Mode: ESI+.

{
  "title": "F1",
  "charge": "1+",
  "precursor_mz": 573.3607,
  "ms2": [[132.1018, 6, "C6H14NO2+"], [143.1178, 20, "C7H15N2O+"], [169.1334, 7, "C9H17N2O+"], [171.1126, 42, "C8H15N2O2+"], [183.1126, 3], [185.1647, 3], [187.1439, 61, "C9H19N2O2+"], [189.1231, 15, "C8H17N2O3+"], [197.1281, 9, "C10H17N2O2+"], [201.1231, 10, "C9H17N2O3+"], [213.1594, 4], [215.1389, 49, "C10H19N2O3+"], [227.1388, 8, "C11H19N2O3+"], [228.1339, 7, "C10H18N3O3+"], [229.1181, 11, "C10H17N2O4+"], [243.1339, 4], [254.1497, 100, "C12H20N3O3+"], [255.1534, 6], [272.1602, 82, "C12H22N3O4+"], [273.1639, 5], [296.1965, 3], [302.1496, 12, "C16H20N3O3+"], [302.2071, 15, "C14H28N3O4+"], [311.1711, 7], [322.2127, 3], [325.1864, 5], [339.2388, 19], [341.2175, 3], [342.2022, 7, "C16H28N3O5+"], [343.1973, 5, "C15H27N4O5+"], [357.2494, 7, "C17H33N4O4+"], [367.2337, 27], [368.2367, 3], [385.2443, 5, "C18H33N4O5+ (loss of C8H16N2O3)"], [403.2548, 6, "C18H35N4O6+ (loss of C8H14N2O2)"], [424.2550, 6, "C20H34N5O5+ (loss of C6H15NO3)"]]
}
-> Likely formula C26H48N6O8 ([M+H]+, ion C26H49N6O8+). It comes off at 3.2 min.

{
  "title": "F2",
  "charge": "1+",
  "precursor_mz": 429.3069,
  "ms2": [[120.0807, 4, "C8H10N+"], [132.1018, 5, "C6H14NO2+"], [157.1335, 86, "C8H17N2O+"], [158.1366, 3], [177.1021, 5, "C10H13N2O+"], [178.1054, 3], [185.1283, 100, "C9H17N2O2+"], [186.1317, 5], [199.1802, 10, "C11H23N2O+"], [227.1752, 6, "C12H23N2O2+"], [245.1858, 94, "C12H25N2O3+ (loss of C9H16N2O2)"], [246.1893, 6], [253.1908, 9, "C14H25N2O2+ (loss of C7H16N2O3)"], [298.2122, 11, "C15H28N3O3+ (loss of C6H13NO2)"]]
}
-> Likely formula C21H40N4O5 ([M+H]+, ion C21H41N4O5+). Likely class: Polypeptides. It comes off at 3.2 min.

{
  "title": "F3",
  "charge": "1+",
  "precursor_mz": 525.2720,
  "ms2": [[120.0807, 7, "C8H10N+"], [136.0756, 8, "C8H10NO+"], [199.1439, 4, "C10H19N2O2+"], [215.1389, 3], [229.1545, 15, "C11H21N2O3+"], [235.1439, 8, "C13H19N2O2+"], [263.1388, 100, "C14H19N2O3+"], [264.1424, 14]]
}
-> Composition C28H37N4O6+; not identified further. Likely class: Carboxylic acids and derivatives. It comes off at 3.2 min.

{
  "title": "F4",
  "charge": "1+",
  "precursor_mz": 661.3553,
  "ms2": [[120.0807, 62, "C8H10N+"], [129.1021, 4, "C6H13N2O+"], [157.0972, 6, "C7H13N2O2+"], [199.1804, 6, "C11H23N2O+"], [205.0971, 5, "C11H13N2O2+"], [225.1597, 5, "C12H21N2O2+"], [227.1754, 4, "C12H23N2O2+"], [233.1648, 7, "C14H21N2O+"], [245.1132, 100, "C10H17N2O5+"], [246.1168, 5], [259.1440, 26, "C15H19N2O2+"], [304.1655, 87, "C16H22N3O3+"], [305.1688, 7], [358.1973, 5, "C16H28N3O6+"], [389.2546, 8]]
}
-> Likely formula C32H48N6O9 ([M+H]+, ion C32H49N6O9+). It comes off at 3.2 min.

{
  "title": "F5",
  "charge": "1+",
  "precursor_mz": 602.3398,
  "ms2": [[102.0549, 6, "C4H8NO2+"], [132.1018, 4, "C6H14NO2+"], [159.0916, 8, "C10H11N2+"], [169.1335, 4, "C9H17N2O+"], [183.1126, 3], [183.1492, 5, "C10H19N2O+"], [187.1076, 16, "C8H15N2O3+"], [197.1283, 22, "C10H17N2O2+"], [199.1804, 6, "C11H23N2O+"], [201.1232, 28, "C9H17N2O3+"], [203.1025, 6, "C8H15N2O4+"], [211.1441, 5, "C11H19N2O2+"], [215.1390, 32, "C10H19N2O3+"], [225.1233, 15, "C11H17N2O3+"], [227.1752, 4, "C12H23N2O2+"], [229.1183, 54, "C10H17N2O4+"], [243.1339, 100, "C11H19N2O4+"], [244.1376, 6], [261.1446, 7, "C11H21N2O5+"], [272.1758, 6, "C16H22N3O+"], [284.1391, 4, "C16H18N3O2+"], [296.1967, 11, "C15H26N3O3+"], [300.1706, 7, "C17H22N3O2+"], [302.1134, 7, "C15H16N3O4+"], [324.1917, 13, "C16H26N3O4+"], [342.2022, 15, "C16H28N3O5+"], [358.1606, 4], [360.2133, 4, "C16H30N3O6+"], [389.1815, 3], [401.2396, 5], [471.2459, 4]]
}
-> Likely formula C27H47N5O10 ([M+H]+, ion C27H48N5O10+). It comes off at 3.2 min.

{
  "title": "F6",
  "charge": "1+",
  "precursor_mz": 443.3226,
  "ms2": [[120.0807, 5, "C8H10N+"], [132.1019, 4, "C6H14NO2+"], [136.0757, 19, "C8H10NO+"], [137.0789, 6], [171.1491, 11, "C9H19N2O+"], [185.1648, 82, "C10H21N2O+"], [186.1682, 5], [199.1440, 16, "C10H19N2O2+"], [213.1597, 100, "C11H21N2O2+"], [214.1631, 6], [231.1703, 78, "C11H23N2O3+"], [232.1738, 6], [245.1859, 10, "C12H25N2O3+ (loss of C10H18N2O2)"], [249.1597, 20], [250.1632, 12], [267.2066, 4, "C15H27N2O2+ (loss of C7H16N2O3)"], [312.2283, 7, "C16H30N3O3+ (loss of C6H13NO2)"]]
}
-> Likely formula C22H42N4O5 ([M+H]+, ion C22H43N4O5+). It comes off at 3.2 min.

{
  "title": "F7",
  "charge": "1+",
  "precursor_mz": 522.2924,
  "ms2": [[120.0807, 8, "C8H10N+"], [143.1178, 74, "C7H15N2O+"], [159.1127, 39, "C7H15N2O2+"], [166.0862, 27, "C9H12NO2+"], [171.1127, 29, "C8H15N2O2+"], [187.1076, 40, "C8H15N2O3+"], [235.1076, 3], [244.1290, 100, "C10H18N3O4+"], [245.1326, 5], [279.1701, 8, "C15H23N2O3+"], [311.2073, 3], [312.1916, 3], [329.2181, 38, "C15H29N4O4+ (loss of C10H11NO3)"], [330.2215, 3], [357.2129, 7, "C16H29N4O5+ (loss of C9H11NO2)"]]
}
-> Likely formula C25H39N5O7 ([M+H]+, ion C25H40N5O7+). Likely class: Polypeptides. It comes off at 3.3 min.

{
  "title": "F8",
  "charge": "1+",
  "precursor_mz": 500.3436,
  "ms2": [[120.0807, 5, "C8H10N+"], [132.1019, 15, "C6H14NO2+"], [143.1178, 4, "C7H15N2O+"], [157.0971, 5, "C7H13N2O2+"], [166.0862, 4], [171.1127, 42, "C8H15N2O2+"], [171.1491, 46, "C9H19N2O+"], [185.1647, 12, "C10H21N2O+"], [189.1232, 25, "C8H17N2O3+"], [199.1440, 100, "C10H19N2O2+"], [200.1475, 5], [207.1128, 4], [211.1440, 5, "C11H19N2O2+"], [213.1596, 21, "C11H21N2O2+"], [229.1546, 4], [245.1859, 4], [256.1654, 10, "C12H22N3O3+"], [257.1857, 6, "C13H25N2O3+"], [267.1339, 3], [267.2065, 9, "C15H27N2O2+"], [270.1810, 9, "C13H24N3O3+"], [284.1968, 4], [288.1916, 4], [302.2072, 43, "C14H28N3O4+ (loss of C10H18N2O2)"], [303.2108, 4], [312.2280, 7, "C16H30N3O3+ (loss of C8H16N2O3)"], [341.2545, 4, "C17H33N4O3+ (loss of C7H13NO3)"], [369.2495, 7, "C18H33N4O4+ (loss of C6H13NO2)"]]
}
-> Likely formula C24H45N5O6 ([M+H]+, ion C24H46N5O6+). It comes off at 3.3 min.

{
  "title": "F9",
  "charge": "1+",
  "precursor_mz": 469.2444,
  "ms2": [[120.0807, 51, "C8H10N+"], [166.0862, 10, "C9H12NO2+"], [177.1022, 7, "C10H13N2O+"], [199.1804, 3], [219.1492, 100, "C13H19N2O+"], [220.1527, 7], [223.1077, 17, "C11H15N2O3+"], [247.1440, 24, "C14H19N2O2+"], [304.1654, 5, "C16H22N3O3+ (loss of C9H11NO2)"], [322.1748, 4, "C16H24N3O4+ (loss of C9H9NO)"], [332.1605, 5, "C17H22N3O4+ (loss of C8H11NO)"], [356.1583, 5], [469.2422, 18, "C25H33N4O5+ precursor"]]
}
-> Level 3: related to the [M+H]+ ion of PheGlyGlyPhe, NC(Cc1ccccc1)C(=O)NCC(=O)NCC(=O)NC(Cc1ccccc1)C(=O)O, with +C3H6 (+42.0470 Da). (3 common, 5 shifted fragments) Likely C25H32N4O5, observed as [M+H]+. Treat the relationship as a lead only. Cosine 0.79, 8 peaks. It comes off at 3.3 min.

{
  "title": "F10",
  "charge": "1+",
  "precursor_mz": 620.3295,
  "ms2": [[120.0807, 8, "C8H10N+"], [136.0756, 100, "C8H10NO+"], [137.0789, 4], [185.0920, 11, "C8H13N2O3+"], [196.0602, 4, "C9H10NO4+"], [201.1232, 5, "C9H17N2O3+"], [213.0869, 27, "C9H13N2O4+"], [229.1546, 7, "C11H21N2O3+"], [233.1283, 5, "C13H17N2O2+"], [244.0927, 3], [245.1858, 4], [249.1597, 23, "C14H21N2O2+"], [261.1234, 8, "C14H17N2O3+"], [263.1389, 14, "C14H19N2O3+"], [277.1544, 7, "C15H21N2O3+"], [303.1702, 16, "C17H23N2O3+"], [319.2339, 4, "C14H31N4O4+"], [348.1552, 3], [358.1396, 12, "C18H20N3O5+"], [376.1502, 87, "C18H22N3O6+"], [377.1537, 9], [461.2392, 7, "C23H33N4O6+ (loss of C7H13NO3)"], [489.2343, 8, "C24H33N4O7+ (loss of C6H13NO2)"]]
}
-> Likely formula C30H45N5O9 ([M+H]+, ion C30H46N5O9+). Likely class: Polypeptides. It comes off at 3.3 min.

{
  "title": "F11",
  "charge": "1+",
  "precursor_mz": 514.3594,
  "ms2": [[132.1018, 7, "C6H14NO2+"], [143.1178, 19, "C7H15N2O+"], [171.1127, 64, "C8H15N2O2+"], [185.1284, 3], [185.1647, 41, "C10H21N2O+"], [199.1440, 5, "C10H19N2O2+"], [199.1803, 6, "C11H23N2O+"], [203.1389, 15, "C9H19N2O3+"], [213.1596, 100, "C11H21N2O2+"], [214.1631, 5], [227.1752, 5, "C12H23N2O2+"], [231.1702, 3], [239.1751, 8, "C13H23N2O2+"], [267.2065, 7, "C15H27N2O2+"], [270.1810, 10, "C13H24N3O3+"], [284.1967, 24, "C14H26N3O3+"], [302.2072, 11, "C14H28N3O4+"], [312.2279, 30, "C16H30N3O3+"], [355.2701, 5, "C18H35N4O3+ (loss of C7H13NO3)"], [383.2652, 6, "C19H35N4O4+ (loss of C6H13NO2)"]]
}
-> Likely formula C25H47N5O6 ([M+H]+, ion C25H48N5O6+). It comes off at 3.3 min.

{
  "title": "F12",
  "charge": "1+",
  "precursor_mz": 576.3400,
  "ms2": [[157.1335, 7, "C8H17N2O+"], [185.1283, 17, "C9H17N2O2+"], [185.1647, 4], [197.1282, 5, "C10H17N2O2+"], [211.1439, 3], [213.1595, 3], [215.1389, 6, "C10H19N2O3+"], [249.1266, 3], [263.1389, 9, "C14H19N2O3+"], [279.1337, 100, "C14H19N2O4+"], [280.1373, 8], [310.2122, 12, "C16H28N3O3+"], [392.2175, 4, "C20H30N3O5+ (loss of C9H16N2O2)"]]
}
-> Likely formula C29H45N5O7 ([M+H]+, ion C29H46N5O7+). Likely class: Polypeptides. It comes off at 3.3 min.

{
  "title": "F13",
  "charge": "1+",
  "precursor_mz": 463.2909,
  "ms2": [[120.0807, 3], [166.0861, 26, "C9H12NO2+"], [185.1283, 7, "C9H17N2O2+"], [191.1177, 3], [199.1802, 100, "C11H23N2O+"], [200.1837, 6], [227.1752, 50, "C12H23N2O2+"], [228.1788, 3], [237.1231, 32, "C12H17N2O3+"], [298.2122, 7, "C15H28N3O3+ (loss of C9H11NO2)"]]
}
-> Likely formula C24H38N4O5 ([M+H]+, ion C24H39N4O5+). Likely class: Polypeptides. It comes off at 3.3 min.
Possible structures for C24H38N4O5 [M+H]+ (probability): CC(C)CC(N)C(=O)NC(CC(C)C)C(=O)NC(C)C(=O)NC(Cc1ccccc1)C(=O)O 10%; not listed 90%

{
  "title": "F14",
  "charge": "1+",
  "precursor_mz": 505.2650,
  "ms2": [[120.0807, 4], [136.0757, 4, "C8H10NO+"], [143.1179, 3], [159.0916, 4, "C10H11N2+"], [166.0863, 4], [171.1127, 5, "C8H15N2O2+"], [183.1492, 4, "C10H19N2O+"], [187.0864, 3], [197.1283, 3], [211.1439, 4], [215.1391, 12, "C10H19N2O3+"], [229.1547, 34, "C11H21N2O3+"], [241.1335, 5, "C15H17N2O+"], [243.1338, 5, "C11H19N2O4+"], [245.1859, 3], [249.1234, 3], [258.1601, 9, "C15H20N3O+"], [261.0903, 7, "C18H13O2+"], [261.1234, 5, "C14H17N2O3+"], [263.1390, 100, "C14H19N2O3+"], [264.1425, 7], [270.1810, 6, "C13H24N3O3+"], [392.2184, 5, "C20H30N3O5+ (loss of C5H7NO2)"]]
}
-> Composition C25H37N4O7+; not identified further. This ion alone may not settle the call. It comes off at 3.3 min.

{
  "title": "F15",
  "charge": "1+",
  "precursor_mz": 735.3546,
  "ms2": [[115.0866, 13, "C5H11N2O+"], [120.0808, 4], [136.0755, 10, "C8H10NO+"], [219.1495, 4], [227.1756, 4, "C12H23N2O2+"], [229.1547, 9, "C11H21N2O3+"], [231.0612, 6], [233.1284, 79, "C13H17N2O2+"], [234.1324, 6], [245.1856, 13, "C12H25N2O3+"], [249.1603, 7, "C14H21N2O2+"], [261.1233, 100, "C14H17N2O3+"], [262.1274, 7], [263.1389, 8, "C14H19N2O3+"], [277.1541, 6, "C15H21N2O3+"], [278.1492, 7, "C14H20N3O3+"], [300.1185, 7, "C12H18N3O6+"], [310.1029, 12, "C13H16N3O6+"], [328.1138, 95], [328.1508, 5, "C14H22N3O6+"], [329.1168, 7], [346.2129, 8, "C19H28N3O3+"], [349.1031, 18], [374.2073, 26, "C20H28N3O4+"], [375.2100, 4], [376.1504, 10, "C18H22N3O6+"], [445.1725, 8], [463.1820, 48], [464.1853, 5], [473.1671, 5], [489.2333, 4], [491.1771, 52, "C22H27N4O9+"], [492.1808, 8], [505.3019, 13], [576.2659, 5, "C27H38N5O9+ (loss of C7H13NO3)"], [604.2610, 16, "C28H38N5O10+ (loss of C6H13NO2)"]]
}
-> Likely formula C34H50N6O12 ([M+H]+, ion C34H51N6O12+). Likely class: Polypeptides. It comes off at 3.4 min.

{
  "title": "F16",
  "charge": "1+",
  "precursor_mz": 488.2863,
  "ms2": [[132.0807, 4], [159.0916, 3], [188.0704, 10, "C11H10NO2+"], [199.1803, 100, "C11H23N2O+"], [200.1838, 7], [205.0970, 22, "C11H13N2O2+"], [216.1131, 9, "C12H14N3O+"], [227.1753, 28, "C12H23N2O2+"], [243.1338, 14, "C11H19N2O4+"], [244.1079, 10, "C13H14N3O2+"], [262.1184, 54, "C13H16N3O3+"], [263.1220, 4], [284.1966, 7, "C14H26N3O3+"], [375.2024, 5, "C19H27N4O4+ (loss of C6H11NO)"]]
}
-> Likely formula C25H37N5O5 ([M+H]+, ion C25H38N5O5+). Likely class: Polypeptides. It comes off at 3.4 min.

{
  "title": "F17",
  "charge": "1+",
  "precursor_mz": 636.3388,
  "ms2": [[116.0705, 11, "C5H10NO2+"], [120.0807, 8, "C8H10N+"], [136.0757, 4, "C8H10NO+"], [201.1231, 6, "C9H17N2O3+"], [229.1184, 4], [233.1284, 88, "C13H17N2O2+"], [233.1647, 13, "C14H21N2O+"], [234.1319, 6], [243.1338, 3], [261.1233, 100, "C14H17N2O3+"], [261.1596, 16, "C15H21N2O2+"], [262.1269, 6], [279.1339, 14, "C14H19N2O4+"], [358.2128, 5, "C20H28N3O3+"], [376.1865, 22, "C19H26N3O5+"], [408.1921, 3]]
}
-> Likely formula C34H45N5O7 ([M+H]+, ion C34H46N5O7+). It comes off at 3.4 min.
Possible structures for C34H45N5O7 [M+H]+ (probability): CCC(C)C(NC(=O)C(N)Cc1ccccc1)C(=O)N1CCCC1C(=O)NC(Cc1ccc(O)cc1)C(=O)N1CCCC1C(=O)O (in silico) 7%; CC(C)CC(NC(=O)C(N)Cc1ccccc1)C(=O)N1CCCC1C(=O)NC(Cc1ccc(O)cc1)C(=O)N1CCCC1C(=O)O (in silico) 5%; not listed 88%

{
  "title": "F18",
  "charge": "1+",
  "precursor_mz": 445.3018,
  "ms2": [[132.1018, 4], [173.1284, 81, "C8H17N2O2+"], [174.1317, 3], [199.1803, 6, "C11H23N2O+"], [201.1232, 100, "C9H17N2O3+"], [202.1267, 6], [227.1752, 4], [245.1858, 68, "C12H25N2O3+"], [246.1894, 5], [269.1857, 8, "C14H25N2O3+ (loss of C7H16N2O3)"], [314.2070, 11, "C15H28N3O4+ (loss of C6H13NO2)"]]
}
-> Likely formula C21H40N4O6 ([M+H]+, ion C21H41N4O6+). It comes off at 3.4 min.

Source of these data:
Sample origin: Streptomyces sp.
Mass spectrometer: Q Exactive
Method: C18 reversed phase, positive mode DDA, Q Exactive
Extract: methanol
Material: culture extract
Medium: ISP-2 agar
Time: 14 days
Study: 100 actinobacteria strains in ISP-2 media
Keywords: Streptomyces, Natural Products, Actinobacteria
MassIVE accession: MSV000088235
